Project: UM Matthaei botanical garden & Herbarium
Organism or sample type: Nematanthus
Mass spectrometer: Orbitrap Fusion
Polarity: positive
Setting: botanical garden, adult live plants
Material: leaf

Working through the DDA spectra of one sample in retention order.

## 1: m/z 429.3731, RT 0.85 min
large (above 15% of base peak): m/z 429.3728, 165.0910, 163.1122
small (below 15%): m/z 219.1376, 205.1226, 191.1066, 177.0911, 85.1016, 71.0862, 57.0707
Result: The ion is C29H49O2+. Class: Prenol lipids. (p = 0.99).
Peak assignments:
  57.0707 C4H9+
  71.0862 C5H11+
  85.1016 C6H13+
  163.1122 C11H15O+
  165.0910 C10H13O2+
  177.0911 C11H13O2+
  191.1066 C12H15O2+
  205.1226 C13H17O2+
  219.1376 C14H19O2+
  429.3728 C29H49O2+ precursor

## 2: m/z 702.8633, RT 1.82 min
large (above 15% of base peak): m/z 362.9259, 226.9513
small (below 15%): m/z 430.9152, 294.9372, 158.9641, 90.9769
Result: Not annotated.

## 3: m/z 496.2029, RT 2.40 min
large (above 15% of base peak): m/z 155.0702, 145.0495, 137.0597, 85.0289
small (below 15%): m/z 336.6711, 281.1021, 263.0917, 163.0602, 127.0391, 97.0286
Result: Ion C20H34NO13+, likely [M+NH4]+ of C20H30O13; structure open. Class: Organooxygen compounds. (p = 0.99).
Peak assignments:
  85.0289 C4H5O2+
  97.0286 C5H5O2+
  127.0391 C6H7O3+
  137.0597 C8H9O2+
  145.0495 C6H9O4+
  155.0702 C8H11O3+
  163.0602 C6H11O5+
  263.0917 C14H15O5+

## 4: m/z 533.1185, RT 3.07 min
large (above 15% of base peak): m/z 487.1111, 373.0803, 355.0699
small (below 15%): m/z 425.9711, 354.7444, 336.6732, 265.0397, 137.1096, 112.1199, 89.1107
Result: Unassigned.

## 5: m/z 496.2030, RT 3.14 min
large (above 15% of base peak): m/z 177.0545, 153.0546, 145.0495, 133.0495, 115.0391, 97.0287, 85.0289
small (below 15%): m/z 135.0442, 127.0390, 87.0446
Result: Ion C20H34NO13+, likely [M+NH4]+ of C20H30O13; structure open. Class: Benzene and substituted derivatives. (p = 0.98).
Structure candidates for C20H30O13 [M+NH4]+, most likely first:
  COC(COC1OC(COC2OCC(O)(CO)C2O)C(O)C(O)C1O)c1ccc(O)c(O)c1 (in silico) (16%)
  COC(COC1OC(CO)C(O)C(O)C1OC1OCC(O)(CO)C1O)c1ccc(O)c(O)c1 (in silico) (4%)
  other (80%)
Peak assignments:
  85.0289 C4H5O2+
  87.0446 C4H7O2+
  97.0287 C5H5O2+
  115.0391 C5H7O3+
  127.0390 C6H7O3+
  133.0495 C5H9O4+
  135.0442 C8H7O2+
  145.0495 C6H9O4+
  153.0546 C8H9O3+
  177.0545 C10H9O3+

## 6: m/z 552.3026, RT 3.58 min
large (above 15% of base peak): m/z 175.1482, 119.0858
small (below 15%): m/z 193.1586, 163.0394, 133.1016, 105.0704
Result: Ion C25H46NO12+, likely [M+NH4]+ of C25H42O12; structure open. Class: Prenol lipids. (p = 0.98).
Structure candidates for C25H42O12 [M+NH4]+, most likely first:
  CC1=C(C=CC(C)OC2OC(CO)C(O)C(O)C2O)C(C)(C)CC(OC2OC(CO)C(O)C(O)C2O)C1 (23%)
  3-hydroxy-beta-ionol 3-[glucosyl-(1->6)-glucoside], CC1=C(C=CC(C)O)C(C)(C)CC(OC2OC(COC3OC(CO)C(O)C(O)C3O)C(O)C(O)C2O)C1 (6%)
  other (71%)
Peak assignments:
  119.0858 C9H11+
  133.1016 C10H13+
  163.0394 C9H7O3+
  175.1482 C13H19+
  193.1586 C13H21O+

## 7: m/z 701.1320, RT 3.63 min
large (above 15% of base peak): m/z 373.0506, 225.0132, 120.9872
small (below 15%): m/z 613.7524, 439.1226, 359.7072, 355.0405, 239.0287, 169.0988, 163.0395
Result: Unassigned.

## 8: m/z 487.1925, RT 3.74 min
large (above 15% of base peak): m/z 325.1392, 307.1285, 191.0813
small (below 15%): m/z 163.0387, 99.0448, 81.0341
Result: The ion is C21H31N2O11+. (p = 0.94).
Peak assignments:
  81.0341 C5H5O+
  163.0387 C9H7O3+
  191.0813 C10H11N2O2+
  307.1285 C15H19N2O5+
  325.1392 C15H21N2O6+

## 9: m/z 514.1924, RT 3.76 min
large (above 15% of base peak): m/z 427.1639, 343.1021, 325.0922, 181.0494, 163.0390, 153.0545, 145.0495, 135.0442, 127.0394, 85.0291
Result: Ion C23H32NO12+, likely [M+NH4]+ of C23H28O12; structure open. (p = 0.98).
Peak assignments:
  85.0291 C4H5O2+
  127.0394 C6H7O3+
  135.0442 C8H7O2+
  145.0495 C6H9O4+
  153.0545 C8H9O3+
  163.0390 C9H7O3+
  181.0494 C9H9O4+
  325.0922 C15H17O8+
  343.1021 C15H19O9+

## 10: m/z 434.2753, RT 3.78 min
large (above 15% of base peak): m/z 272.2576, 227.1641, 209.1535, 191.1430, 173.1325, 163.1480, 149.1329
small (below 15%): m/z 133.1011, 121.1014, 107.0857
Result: Ion C21H40NO8+, likely [M+NH4]+ of C21H36O8; structure open. (p = 0.95).
Peak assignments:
  107.0857 C8H11+
  121.1014 C9H13+
  133.1011 C10H13+
  149.1329 C11H17+
  163.1480 C12H19+
  173.1325 C13H17+
  191.1430 C13H19O+
  209.1535 C13H21O2+
  227.1641 C13H23O3+
  272.2576 C16H34NO2+

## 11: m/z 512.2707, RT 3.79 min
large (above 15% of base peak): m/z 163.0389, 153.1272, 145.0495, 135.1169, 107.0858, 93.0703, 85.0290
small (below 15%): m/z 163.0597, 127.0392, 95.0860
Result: Ion C22H42NO12+, likely [M+NH4]+ of C22H38O12; structure open. (p = 0.99).
Peak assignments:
  85.0290 C4H5O2+
  93.0703 C7H9+
  95.0860 C7H11+
  107.0858 C8H11+
  127.0392 C6H7O3+
  135.1169 C10H15+
  145.0495 C6H9O4+
  153.1272 C10H17O+
  163.0389 C9H7O3+
  163.0597 C6H11O5+

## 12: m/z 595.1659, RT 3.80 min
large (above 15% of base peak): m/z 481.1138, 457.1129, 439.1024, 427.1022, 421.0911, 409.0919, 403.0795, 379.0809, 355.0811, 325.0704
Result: Neutral formula C27H30O15 ([M+H]+); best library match Vicenin 2, SMILES O=c1cc(-c2ccc(O)cc2)oc2c(C3OC(CO)C(O)C(O)C3O)c(O)c(C3OC(CO)C(O)C(O)C3O)c(O)c12.
Peak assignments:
  325.0704 C18H13O6+
  355.0811 C19H15O7+
  427.1022 C22H19O9+
  457.1129 C23H21O10+
  481.1138 C25H21O10+
